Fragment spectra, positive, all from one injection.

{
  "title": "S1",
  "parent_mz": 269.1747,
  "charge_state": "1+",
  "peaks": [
  {"m_z": 57.0344, "rel": 405, "annotation": "C3H5O+"},
  {"m_z": 67.0551, "rel": 836, "annotation": "C5H7+"},
  {"m_z": 69.0707, "rel": 391, "annotation": "C5H9+"},
  {"m_z": 79.0549, "rel": 542, "annotation": "C6H7+"},
  {"m_z": 81.0706, "rel": 999, "annotation": "C6H9+"},
  {"m_z": 83.0862, "rel": 243, "annotation": "C6H11+"},
  {"m_z": 93.0704, "rel": 714, "annotation": "C7H9+"},
  {"m_z": 95.0860, "rel": 303, "annotation": "C7H11+"},
  {"m_z": 107.0860, "rel": 515, "annotation": "C8H11+"},
  {"m_z": 121.1014, "rel": 295, "annotation": "C9H13+"},
  {"m_z": 149.1327, "rel": 689, "annotation": "C11H17+"},
  {"m_z": 159.1169, "rel": 271, "annotation": "C12H15+"},
  {"m_z": 195.1377, "rel": 233, "annotation": "C12H19O2+"},
  {"m_z": 269.1746, "rel": 709, "annotation": "precursor"}
]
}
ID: Composition C15H25O4+; not identified further. CE 27.5.

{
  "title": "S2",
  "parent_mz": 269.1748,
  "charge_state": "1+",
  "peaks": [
  {"m_z": 55.0551, "rel": 211, "annotation": "C4H7+"},
  {"m_z": 57.0344, "rel": 400, "annotation": "C3H5O+"},
  {"m_z": 67.0551, "rel": 780, "annotation": "C5H7+"},
  {"m_z": 69.0707, "rel": 363, "annotation": "C5H9+"},
  {"m_z": 79.0550, "rel": 359, "annotation": "C6H7+"},
  {"m_z": 81.0706, "rel": 999, "annotation": "C6H9+"},
  {"m_z": 91.0548, "rel": 231, "annotation": "C7H7+"},
  {"m_z": 93.0705, "rel": 724, "annotation": "C7H9+"},
  {"m_z": 95.0861, "rel": 274, "annotation": "C7H11+"},
  {"m_z": 107.0860, "rel": 444, "annotation": "C8H11+"},
  {"m_z": 121.1015, "rel": 257, "annotation": "C9H13+"},
  {"m_z": 149.1325, "rel": 538, "annotation": "C11H17+"},
  {"m_z": 159.1172, "rel": 233, "annotation": "C12H15+"},
  {"m_z": 269.1742, "rel": 666, "annotation": "precursor"}
]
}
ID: Composition C15H25O4+; not identified further. CE 27.5.

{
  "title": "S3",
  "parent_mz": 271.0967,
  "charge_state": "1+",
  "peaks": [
  {"m_z": 91.0549, "rel": 106, "annotation": "C7H7+"},
  {"m_z": 119.0496, "rel": 88, "annotation": "C8H7O+"},
  {"m_z": 141.0699, "rel": 69, "annotation": "C11H9+"},
  {"m_z": 153.0701, "rel": 254, "annotation": "C12H9+"},
  {"m_z": 155.0859, "rel": 131, "annotation": "C12H11+"},
  {"m_z": 165.0702, "rel": 581, "annotation": "C13H9+"},
  {"m_z": 168.0573, "rel": 103, "annotation": "C12H8O+•"},
  {"m_z": 181.0650, "rel": 152, "annotation": "C13H9O+"},
  {"m_z": 183.0808, "rel": 324, "annotation": "C13H11O+"},
  {"m_z": 193.0637, "rel": 110},
  {"m_z": 211.0757, "rel": 350, "annotation": "C14H11O2+"},
  {"m_z": 221.0597, "rel": 134, "annotation": "C15H9O2+"},
  {"m_z": 239.0706, "rel": 84, "annotation": "C15H11O3+"},
  {"m_z": 271.0966, "rel": 999, "annotation": "precursor"}
]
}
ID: Ion C16H15O4+, likely [M+H]+ of C16H14O4; structure open. CE 27.5.
Chance of each structure for C16H14O4 [M+H]+: COc1cc(C=Cc2ccc(O)c(C=O)c2)ccc1O, p=9% | COc1cc(C=Cc2ccc(O)cc2)cc(C=O)c1O (in silico), p=4% | not listed, p=87%

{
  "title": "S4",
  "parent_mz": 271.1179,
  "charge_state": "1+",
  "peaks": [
  {"m_z": 57.0344, "rel": 35},
  {"m_z": 73.0293, "rel": 300, "annotation": "C3H5O2+"},
  {"m_z": 93.0342, "rel": 37},
  {"m_z": 110.0368, "rel": 55},
  {"m_z": 111.0445, "rel": 48, "annotation": "C6H7O2+"},
  {"m_z": 125.0601, "rel": 413, "annotation": "C7H9O2+"},
  {"m_z": 147.0654, "rel": 38},
  {"m_z": 151.0392, "rel": 999, "annotation": "C8H7O3+"},
  {"m_z": 151.0751, "rel": 58, "annotation": "C9H11O2+"},
  {"m_z": 179.0705, "rel": 219, "annotation": "C10H11O3+"},
  {"m_z": 197.0811, "rel": 216, "annotation": "C10H13O4+"},
  {"m_z": 225.0748, "rel": 43},
  {"m_z": 253.1073, "rel": 35},
  {"m_z": 271.1188, "rel": 331, "annotation": "precursor"}
]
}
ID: Ion C13H19O6+, likely [M+H]+ of C13H18O6; structure open. Likely class: Organooxygen compounds. CE 27.5.
Chance of each structure for C13H18O6 [M+H]+: COc1cc(C(=O)CCOCC(O)CO)ccc1O (in silico), p=18% | not listed, p=82%

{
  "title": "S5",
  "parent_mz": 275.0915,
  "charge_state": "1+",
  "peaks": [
  {"m_z": 79.0549, "rel": 14, "annotation": "C6H7+"},
  {"m_z": 95.0498, "rel": 10},
  {"m_z": 107.0496, "rel": 999, "annotation": "C7H7O+ hydroxybenzyl"},
  {"m_z": 127.0393, "rel": 11, "annotation": "C6H7O3+ (piece *c1c(O)cc(O)cc1O)"},
  {"m_z": 147.0443, "rel": 12},
  {"m_z": 149.0599, "rel": 12, "annotation": "C9H9O2+ (piece *C(=O)CCc1ccc(O)cc1)"},
  {"m_z": 151.0392, "rel": 12, "annotation": "C8H7O3+"},
  {"m_z": 169.0498, "rel": 105, "annotation": "C8H9O4+ (piece *CC(=O)c1c(O)cc(O)cc1O)"},
  {"m_z": 275.0916, "rel": 32, "annotation": "precursor"}
]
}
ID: C15H14O5, seen as [M+H]+. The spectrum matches phloretin, O=C(CCc1ccc(O)cc1)c1c(O)cc(O)cc1O (MSI level 2). Belongs to Phenylpropanoids and polyketides / Linear 1,3-diarylpropanoids. CE 27.5.

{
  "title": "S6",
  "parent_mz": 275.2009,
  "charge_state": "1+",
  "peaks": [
  {"m_z": 67.0552, "rel": 263, "annotation": "C5H7+"},
  {"m_z": 79.0551, "rel": 204, "annotation": "C6H7+"},
  {"m_z": 81.0707, "rel": 307, "annotation": "C6H9+"},
  {"m_z": 91.0549, "rel": 364, "annotation": "C7H7+"},
  {"m_z": 93.0705, "rel": 278, "annotation": "C7H9+"},
  {"m_z": 105.0704, "rel": 499, "annotation": "C8H9+"},
  {"m_z": 107.0858, "rel": 201, "annotation": "C8H11+"},
  {"m_z": 119.0859, "rel": 400, "annotation": "C9H11+"},
  {"m_z": 131.0859, "rel": 213, "annotation": "C10H11+"},
  {"m_z": 133.1014, "rel": 354, "annotation": "C10H13+"},
  {"m_z": 145.1014, "rel": 190, "annotation": "C11H13+"},
  {"m_z": 159.1172, "rel": 268, "annotation": "C12H15+"},
  {"m_z": 173.1328, "rel": 298, "annotation": "C13H17+"},
  {"m_z": 275.2010, "rel": 999, "annotation": "precursor"}
]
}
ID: Composition C18H27O2+; not identified further. Likely class: Fatty Acyls. CE 27.5.

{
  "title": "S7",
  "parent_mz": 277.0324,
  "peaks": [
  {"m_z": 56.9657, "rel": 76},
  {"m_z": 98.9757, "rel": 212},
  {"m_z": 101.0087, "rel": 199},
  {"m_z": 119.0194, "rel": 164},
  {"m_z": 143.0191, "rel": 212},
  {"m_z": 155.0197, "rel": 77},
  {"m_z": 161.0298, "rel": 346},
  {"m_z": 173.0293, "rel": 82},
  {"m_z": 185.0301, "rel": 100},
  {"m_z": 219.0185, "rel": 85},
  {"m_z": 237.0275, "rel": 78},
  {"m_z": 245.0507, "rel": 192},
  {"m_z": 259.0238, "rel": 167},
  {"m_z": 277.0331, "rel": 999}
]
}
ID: Not annotated. CE 27.5.

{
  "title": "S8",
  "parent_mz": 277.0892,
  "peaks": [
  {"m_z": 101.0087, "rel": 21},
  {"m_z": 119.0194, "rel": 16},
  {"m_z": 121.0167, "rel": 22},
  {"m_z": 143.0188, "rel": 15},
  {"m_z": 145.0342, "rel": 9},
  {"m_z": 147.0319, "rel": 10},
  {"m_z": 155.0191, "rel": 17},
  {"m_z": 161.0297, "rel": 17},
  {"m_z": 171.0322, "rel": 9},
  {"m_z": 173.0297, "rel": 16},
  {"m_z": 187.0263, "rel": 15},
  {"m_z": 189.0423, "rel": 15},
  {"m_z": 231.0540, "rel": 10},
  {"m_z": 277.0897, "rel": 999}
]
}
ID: Unassigned. CE 27.5.

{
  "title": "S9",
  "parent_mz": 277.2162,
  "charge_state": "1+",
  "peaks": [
  {"m_z": 55.0551, "rel": 177, "annotation": "C4H7+"},
  {"m_z": 67.0550, "rel": 322, "annotation": "C5H7+"},
  {"m_z": 69.0707, "rel": 148, "annotation": "C5H9+"},
  {"m_z": 79.0549, "rel": 645, "annotation": "C6H7+"},
  {"m_z": 81.0705, "rel": 342, "annotation": "C6H9+"},
  {"m_z": 91.0548, "rel": 282, "annotation": "C7H7+"},
  {"m_z": 93.0704, "rel": 999, "annotation": "C7H9+"},
  {"m_z": 95.0861, "rel": 229, "annotation": "C7H11+"},
  {"m_z": 105.0704, "rel": 140, "annotation": "C8H9+"},
  {"m_z": 107.0860, "rel": 500, "annotation": "C8H11+"},
  {"m_z": 121.1014, "rel": 384, "annotation": "C9H13+"},
  {"m_z": 135.1169, "rel": 527, "annotation": "C10H15+"},
  {"m_z": 149.1326, "rel": 230, "annotation": "C11H17+"},
  {"m_z": 277.2162, "rel": 752, "annotation": "precursor"}
]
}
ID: [M+H-H2O]+ of FA 18:3;O, C18H30O3; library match, given at the level the spectrum supports. (fatty acid). CE 27.5.

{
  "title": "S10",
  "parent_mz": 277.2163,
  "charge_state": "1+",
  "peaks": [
  {"m_z": 81.0706, "rel": 543, "annotation": "C6H9+"},
  {"m_z": 85.0654, "rel": 521, "annotation": "C5H9O+"},
  {"m_z": 93.0704, "rel": 586, "annotation": "C7H9+"},
  {"m_z": 95.0861, "rel": 443, "annotation": "C7H11+"},
  {"m_z": 99.0810, "rel": 734, "annotation": "C6H11O+"},
  {"m_z": 105.0703, "rel": 406, "annotation": "C8H9+"},
  {"m_z": 107.0860, "rel": 450, "annotation": "C8H11+"},
  {"m_z": 109.1015, "rel": 450, "annotation": "C8H13+"},
  {"m_z": 119.0859, "rel": 489, "annotation": "C9H11+"},
  {"m_z": 121.1015, "rel": 542, "annotation": "C9H13+"},
  {"m_z": 133.1014, "rel": 479, "annotation": "C10H13+"},
  {"m_z": 149.0235, "rel": 304},
  {"m_z": 151.1118, "rel": 333, "annotation": "C10H15O+"},
  {"m_z": 277.2162, "rel": 999, "annotation": "precursor"}
]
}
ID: Composition C18H29O2+; not identified further. CE 27.5.

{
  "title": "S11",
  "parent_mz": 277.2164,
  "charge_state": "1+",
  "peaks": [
  {"m_z": 55.0551, "rel": 196, "annotation": "C4H7+"},
  {"m_z": 67.0551, "rel": 329, "annotation": "C5H7+"},
  {"m_z": 69.0708, "rel": 145, "annotation": "C5H9+"},
  {"m_z": 79.0549, "rel": 759, "annotation": "C6H7+"},
  {"m_z": 81.0706, "rel": 359, "annotation": "C6H9+"},
  {"m_z": 91.0548, "rel": 280, "annotation": "C7H7+"},
  {"m_z": 93.0705, "rel": 999, "annotation": "C7H9+"},
  {"m_z": 95.0861, "rel": 254, "annotation": "C7H11+"},
  {"m_z": 105.0703, "rel": 150, "annotation": "C8H9+"},
  {"m_z": 107.0860, "rel": 504, "annotation": "C8H11+"},
  {"m_z": 121.1015, "rel": 462, "annotation": "C9H13+"},
  {"m_z": 135.1169, "rel": 457, "annotation": "C10H15+"},
  {"m_z": 149.1327, "rel": 204, "annotation": "C11H17+"},
  {"m_z": 277.2162, "rel": 762, "annotation": "precursor"}
]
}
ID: Composition C18H29O2+; not identified further. CE 27.5.

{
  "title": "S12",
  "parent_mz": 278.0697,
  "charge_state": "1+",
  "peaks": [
  {"m_z": 57.0343, "rel": 11},
  {"m_z": 61.0293, "rel": 19},
  {"m_z": 69.0343, "rel": 37},
  {"m_z": 70.9958, "rel": 24},
  {"m_z": 81.0342, "rel": 15},
  {"m_z": 85.0291, "rel": 125, "annotation": "C4H5O2+"},
  {"m_z": 97.0290, "rel": 39},
  {"m_z": 98.0064, "rel": 497, "annotation": "C4H4NS+"},
  {"m_z": 109.0291, "rel": 13},
  {"m_z": 116.0168, "rel": 999, "annotation": "C4H6NOS+"},
  {"m_z": 127.0393, "rel": 23},
  {"m_z": 145.0498, "rel": 26},
  {"m_z": 202.1073, "rel": 16},
  {"m_z": 278.0693, "rel": 14, "annotation": "precursor"}
]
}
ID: Ion C10H16NO6S+, likely [M+H]+ of C10H15NO6S; structure open. CE 27.5.
Chance of each structure for C10H15NO6S [M+H]+: OCC1OC(OCc2cscn2)C(O)C(O)C1O (in silico), p=20% | not listed, p=80%

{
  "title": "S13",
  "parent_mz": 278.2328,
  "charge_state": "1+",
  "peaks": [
  {"m_z": 56.0504, "rel": 36, "annotation": "C3H6N+"},
  {"m_z": 57.0708, "rel": 33, "annotation": "C4H9+"},
  {"m_z": 58.0660, "rel": 59, "annotation": "C3H8N+"},
  {"m_z": 60.0453, "rel": 20, "annotation": "C2H6NO+"},
  {"m_z": 71.0863, "rel": 22, "annotation": "C5H11+"},
  {"m_z": 74.0608, "rel": 40, "annotation": "C3H8NO+"},
  {"m_z": 86.0607, "rel": 45, "annotation": "C4H8NO+"},
  {"m_z": 88.0763, "rel": 249, "annotation": "C4H10NO+"},
  {"m_z": 104.0711, "rel": 39, "annotation": "C4H10NO2+"},
  {"m_z": 132.1022, "rel": 67, "annotation": "C6H14NO2+"},
  {"m_z": 166.1078, "rel": 26, "annotation": "C6H16NO4+"},
  {"m_z": 186.1854, "rel": 374, "annotation": "C11H24NO+"},
  {"m_z": 230.2116, "rel": 124, "annotation": "C13H28NO2+"},
  {"m_z": 278.2327, "rel": 999, "annotation": "precursor"}
]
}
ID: Ion C14H32NO4+, likely [M+H]+ of C14H31NO4; structure open. Likely class: Organonitrogen compounds. CE 27.5.
Chance of each structure for C14H31NO4 [M+H]+: CCCCCCCC[N+]([O-])(CCO)CCOCCO (in silico), p=18% | 3-[2,3-dihydroxypropyl(octyl)amino]propane-1,2-diol, CCCCCCCCN(CC(O)CO)CC(O)CO, p=4% | not listed, p=78%

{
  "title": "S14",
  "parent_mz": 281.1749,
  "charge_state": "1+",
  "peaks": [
  {"m_z": 55.0552, "rel": 379, "annotation": "C4H7+"},
  {"m_z": 67.0551, "rel": 857, "annotation": "C5H7+"},
  {"m_z": 79.0550, "rel": 999, "annotation": "C6H7+"},
  {"m_z": 81.0706, "rel": 726, "annotation": "C6H9+"},
  {"m_z": 83.0499, "rel": 351, "annotation": "C5H7O+"},
  {"m_z": 91.0549, "rel": 744, "annotation": "C7H7+"},
  {"m_z": 93.0705, "rel": 694, "annotation": "C7H9+"},
  {"m_z": 95.0862, "rel": 444, "annotation": "C7H11+"},
  {"m_z": 105.0704, "rel": 624, "annotation": "C8H9+"},
  {"m_z": 107.0861, "rel": 339, "annotation": "C8H11+"},
  {"m_z": 119.0859, "rel": 387, "annotation": "C9H11+"},
  {"m_z": 147.1170, "rel": 444, "annotation": "C11H15+"},
  {"m_z": 171.1171, "rel": 348, "annotation": "C13H15+"},
  {"m_z": 281.1749, "rel": 753, "annotation": "precursor"}
]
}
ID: Composition C16H25O4+; not identified further. CE 27.5.

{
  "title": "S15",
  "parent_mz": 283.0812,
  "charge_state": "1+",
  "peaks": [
  {"m_z": 53.0396, "rel": 11},
  {"m_z": 65.0394, "rel": 23, "annotation": "C5H5+"},
  {"m_z": 69.0343, "rel": 46, "annotation": "C4H5O+"},
  {"m_z": 81.0342, "rel": 93, "annotation": "C5H5O+"},
  {"m_z": 85.0291, "rel": 47, "annotation": "C4H5O2+"},
  {"m_z": 95.0498, "rel": 43},
  {"m_z": 97.0289, "rel": 20},
  {"m_z": 109.0289, "rel": 42, "annotation": "C6H5O2+"},
  {"m_z": 111.0446, "rel": 15},
  {"m_z": 121.0287, "rel": 999, "annotation": "C7H5O2+"},
  {"m_z": 127.0394, "rel": 15},
  {"m_z": 139.0392, "rel": 78, "annotation": "C7H7O3+"},
  {"m_z": 265.0708, "rel": 69, "annotation": "C13H13O6+"},
  {"m_z": 283.0816, "rel": 12, "annotation": "precursor"}
]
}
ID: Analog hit: Glucopyranose, 1-O-[(2E)-3-(2-hydroxyphenyl)-1-oxo-2-propen-1-yl]- | O=C(C=Cc1ccccc1O)OC1OC(CO)C(O)C(O)C1O | [M+H-H2O]+ | delta -26.0157 | -C2H2. Ion formula C13H15O7+. The formula is firmer than the structure. CE 27.5.

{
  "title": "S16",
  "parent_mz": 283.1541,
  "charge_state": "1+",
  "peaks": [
  {"m_z": 55.0552, "rel": 379, "annotation": "C4H7+"},
  {"m_z": 57.0344, "rel": 354, "annotation": "C3H5O+"},
  {"m_z": 67.0551, "rel": 292, "annotation": "C5H7+"},
  {"m_z": 79.0550, "rel": 400, "annotation": "C6H7+"},
  {"m_z": 81.0707, "rel": 334, "annotation": "C6H9+"},
  {"m_z": 83.0499, "rel": 287, "annotation": "C5H7O+"},
  {"m_z": 83.0863, "rel": 233, "annotation": "C6H11+"},
  {"m_z": 91.0549, "rel": 229, "annotation": "C7H7+"},
  {"m_z": 93.0705, "rel": 408, "annotation": "C7H9+"},
  {"m_z": 107.0861, "rel": 266, "annotation": "C8H11+"},
  {"m_z": 135.1171, "rel": 282, "annotation": "C10H15+"},
  {"m_z": 145.1014, "rel": 329, "annotation": "C11H13+"},
  {"m_z": 163.1119, "rel": 619, "annotation": "C11H15O+"},
  {"m_z": 283.1543, "rel": 999, "annotation": "precursor"}
]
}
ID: Ion C15H23O5+, likely [M+H]+ of C15H22O5; structure open. CE 27.5.

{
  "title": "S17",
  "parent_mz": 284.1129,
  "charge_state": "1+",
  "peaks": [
  {"m_z": 70.0659, "rel": 999, "annotation": "C4H8N+"},
  {"m_z": 81.0341, "rel": 20},
  {"m_z": 109.0288, "rel": 52, "annotation": "C6H5O2+"},
  {"m_z": 112.0760, "rel": 728, "annotation": "C6H10NO+"},
  {"m_z": 116.0710, "rel": 11},
  {"m_z": 140.0706, "rel": 247, "annotation": "C7H10NO2+"},
  {"m_z": 158.0814, "rel": 44, "annotation": "C7H12NO3+"},
  {"m_z": 266.1024, "rel": 11},
  {"m_z": 284.1134, "rel": 19, "annotation": "precursor"}
]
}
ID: Composition C13H18NO6+; not identified further. Likely class: Carboxylic acids and derivatives. CE 27.5.

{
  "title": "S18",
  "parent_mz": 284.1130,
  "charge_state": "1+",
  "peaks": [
  {"m_z": 69.0343, "rel": 10},
  {"m_z": 70.0659, "rel": 999, "annotation": "C4H8N+"},
  {"m_z": 81.0342, "rel": 17},
  {"m_z": 109.0289, "rel": 65, "annotation": "C6H5O2+"},
  {"m_z": 112.0761, "rel": 744, "annotation": "C6H10NO+"},
  {"m_z": 116.0708, "rel": 16},
  {"m_z": 140.0707, "rel": 265, "annotation": "C7H10NO2+"},
  {"m_z": 158.0814, "rel": 48, "annotation": "C7H12NO3+"},
  {"m_z": 266.1017, "rel": 12},
  {"m_z": 284.1113, "rel": 24, "annotation": "precursor"}
]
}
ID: Composition C13H18NO6+; not identified further. Likely class: Carboxylic acids and derivatives. CE 27.5.

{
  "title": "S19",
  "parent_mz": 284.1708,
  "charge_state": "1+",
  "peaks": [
  {"m_z": 69.0344, "rel": 91, "annotation": "C4H5O+"},
  {"m_z": 69.0708, "rel": 146, "annotation": "C5H9+"},
  {"m_z": 70.0661, "rel": 60},
  {"m_z": 85.0292, "rel": 621, "annotation": "C4H5O2+"},
  {"m_z": 87.0812, "rel": 999, "annotation": "C5H11O+"},
  {"m_z": 97.0291, "rel": 143, "annotation": "C5H5O2+"},
  {"m_z": 105.0704, "rel": 110, "annotation": "C8H9+"},
  {"m_z": 109.0291, "rel": 64, "annotation": "C6H5O2+"},
  {"m_z": 112.0762, "rel": 63},
  {"m_z": 121.0287, "rel": 67, "annotation": "C7H5O2+"},
  {"m_z": 122.0320, "rel": 59},
  {"m_z": 127.0393, "rel": 133, "annotation": "C6H7O3+"},
  {"m_z": 145.0499, "rel": 209, "annotation": "C6H9O4+"},
  {"m_z": 266.1394, "rel": 89}
]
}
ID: Ion C11H26NO7+, likely [M+NH4]+ of C11H22O7; structure open. Likely class: Fatty Acyls. CE 27.5.

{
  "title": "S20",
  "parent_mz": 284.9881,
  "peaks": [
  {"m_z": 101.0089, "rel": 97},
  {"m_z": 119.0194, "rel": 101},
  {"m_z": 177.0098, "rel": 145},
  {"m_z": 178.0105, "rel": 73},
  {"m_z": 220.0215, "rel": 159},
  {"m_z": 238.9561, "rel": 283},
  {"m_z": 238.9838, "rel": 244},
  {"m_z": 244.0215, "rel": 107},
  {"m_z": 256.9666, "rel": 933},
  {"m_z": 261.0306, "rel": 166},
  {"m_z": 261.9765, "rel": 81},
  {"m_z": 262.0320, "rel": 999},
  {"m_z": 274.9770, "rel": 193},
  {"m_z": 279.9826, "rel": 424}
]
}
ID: Unassigned. CE 27.5.

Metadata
Study organism: Camellia sinensis
Instrument: Q Exactive
Data set: Reference metabolome of Camellia sinensis, several tissues, redundant spectra removed
